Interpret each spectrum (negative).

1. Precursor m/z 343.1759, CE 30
59.014 100 C2H3O2-
57.035 34 C3H5O-
159.100 30
61.886 29
ID: Composition C17H27O7-; not identified further. Retention time: 28.4 min.

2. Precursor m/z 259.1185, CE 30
87.009 100 C3H3O3- loss of C9H16O3
259.119 90 C12H19O6- (precursor)
59.014 69 C2H3O2-
73.030 32 C3H5O2- loss of C9H14O4
77.881 26
111.082 25 C7H11O- loss of C5H8O5
99.046 24 C5H7O2- loss of C7H12O4
113.061 22 C6H9O2- loss of C6H10O4
ID: Composition C12H19O6-; not identified further. Retention time: 28.4 min.

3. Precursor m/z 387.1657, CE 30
59.014 100 C2H3O2-
141.017 49
99.045 27 C5H7O2-
191.225 22
ID: Composition C18H27O9-; not identified further. Retention time: 28.4 min.

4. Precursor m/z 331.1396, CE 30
59.014 100 C2H3O2-
271.118 15 C13H19O6- loss of C2H4O2
95.133 8
137.097 8 C9H13O- loss of C6H10O7
ID: Composition C15H23O8-; not identified further. Retention time: 28.4 min.

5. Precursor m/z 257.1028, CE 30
87.009 100 C3H3O3- loss of C9H14O3
97.066 86 C6H9O- loss of C6H8O5
239.094 81
70.928 67
137.061 64 C8H9O2- loss of C4H8O4
ID: Composition C12H17O6-; not identified further. Retention time: 28.4 min.

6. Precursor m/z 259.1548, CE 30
87.009 100 C3H3O3- loss of C10H20O2
259.156 54 C13H23O5- (precursor)
59.014 52 C2H3O2-
143.072 22 C7H11O3- loss of C6H12O2
170.996 21
57.035 19 C3H5O-
83.060 17
ID: Composition C13H23O5-; not identified further. Retention time: 28.4 min.

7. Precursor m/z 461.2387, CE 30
59.014 100 C2H3O2-
97.067 32 C6H9O-
97.075 23
82.987 22
73.070 18
ID: Composition C22H37O10-; not identified further. Retention time: 28.4 min.

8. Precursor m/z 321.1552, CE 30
59.014 100 C2H3O2-
187.843 34
94.927 31
62.997 30
ID: Composition C14H25O8-; not identified further. Retention time: 28.4 min.

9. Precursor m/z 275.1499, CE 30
275.151 100 C13H23O6- (precursor)
59.014 59 C2H3O2-
143.072 39 C7H11O3- loss of C6H12O3
99.045 36 C5H7O2- loss of C8H16O4
ID: Composition C13H23O6-; not identified further. Retention time: 28.4 min.

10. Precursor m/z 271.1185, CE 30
271.119 100 C13H19O6- (precursor)
87.009 44 C3H3O3- loss of C10H16O3
59.014 36 C2H3O2-
183.102 27 C10H15O3- loss of C3H4O3
229.930 24
57.035 20 C3H5O-
227.130 17 C12H19O4- loss of CO2
73.029 16 C3H5O2- loss of C10H14O4
97.066 16 C6H9O- loss of C7H10O5
213.149 15
211.920 15
173.045 14 C7H9O5- loss of C6H10O
253.180 10
113.061 10 C6H9O2- loss of C7H10O4
99.045 10 C5H7O2- loss of C8H12O4
253.110 10
111.045 9 C6H7O2- loss of C7H12O4
139.077 7 C8H11O2- loss of C5H8O4
129.056 7 C6H9O3- loss of C7H10O3
71.014 7 C3H3O2-
155.071 7 C8H11O3- loss of C5H8O3
151.077 7 C9H11O2- loss of C4H8O4
143.072 7 C7H11O3- loss of C6H8O3
87.045 6 C4H7O2- loss of C9H12O4
113.025 6 C5H5O3- loss of C8H14O3
225.186 6
85.030 5 C4H5O2- loss of C9H14O4
167.930 5
ID: Composition C13H19O6-; not identified further. Retention time: 28.5 min.

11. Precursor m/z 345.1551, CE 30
59.014 100 C2H3O2-
87.009 43 C3H3O3-
345.155 33 C16H25O8- (precursor)
55.986 18
ID: Composition C16H25O8-; not identified further. Retention time: 28.5 min.

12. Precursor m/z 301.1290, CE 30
59.014 100 C2H3O2-
216.258 22
87.009 20 C3H3O3-
60.967 18
ID: Composition C14H21O7-; not identified further. Retention time: 28.5 min.

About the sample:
Organism or sample type: Caenorhabditis elegans
Instrument: Thermo Orbitrap ID-X Tribrid
Method: negative mode lipidomics, C18
Genotype: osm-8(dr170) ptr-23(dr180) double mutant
Material: whole worms (day 1 adults)
Medium: NGM plates with OP50, 51 mM NaCl
Time: day 1 adult
Sample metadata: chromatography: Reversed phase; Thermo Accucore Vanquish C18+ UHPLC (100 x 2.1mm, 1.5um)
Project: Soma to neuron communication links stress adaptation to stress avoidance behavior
